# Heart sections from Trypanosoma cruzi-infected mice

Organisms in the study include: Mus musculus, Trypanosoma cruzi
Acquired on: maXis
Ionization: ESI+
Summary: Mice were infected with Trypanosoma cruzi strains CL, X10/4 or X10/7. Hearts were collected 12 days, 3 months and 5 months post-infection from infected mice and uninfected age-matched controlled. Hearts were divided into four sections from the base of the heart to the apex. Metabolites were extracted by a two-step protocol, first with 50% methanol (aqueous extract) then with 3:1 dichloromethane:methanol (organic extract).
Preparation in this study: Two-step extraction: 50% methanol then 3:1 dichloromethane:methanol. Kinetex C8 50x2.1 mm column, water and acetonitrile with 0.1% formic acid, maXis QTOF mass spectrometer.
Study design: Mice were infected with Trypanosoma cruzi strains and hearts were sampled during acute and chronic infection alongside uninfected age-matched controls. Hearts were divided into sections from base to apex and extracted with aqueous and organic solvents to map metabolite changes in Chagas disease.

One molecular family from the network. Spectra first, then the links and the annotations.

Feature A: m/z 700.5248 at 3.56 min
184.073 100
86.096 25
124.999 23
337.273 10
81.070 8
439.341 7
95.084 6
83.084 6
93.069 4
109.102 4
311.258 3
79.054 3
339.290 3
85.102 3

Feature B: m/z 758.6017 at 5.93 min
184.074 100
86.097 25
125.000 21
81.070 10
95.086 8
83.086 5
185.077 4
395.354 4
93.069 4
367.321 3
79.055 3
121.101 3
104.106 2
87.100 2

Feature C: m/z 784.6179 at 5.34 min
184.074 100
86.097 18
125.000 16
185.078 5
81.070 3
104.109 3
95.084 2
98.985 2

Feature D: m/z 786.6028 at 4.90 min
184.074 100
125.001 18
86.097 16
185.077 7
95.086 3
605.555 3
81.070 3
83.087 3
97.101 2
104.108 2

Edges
D = C +O -CH2 (1.985)
C = B +C2H2 (26.016)
B = A +C4H10 (58.077)

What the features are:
D: Lipid: PC 36:2 (C44H84NO8P, [M+H]+).
C: Ion formula C45H87NO7P+; adduct and structure open.
B: Best ion formula, uncertain: C43H85NO7P+.
A: The ion is best explained as C39H75NO7P+.
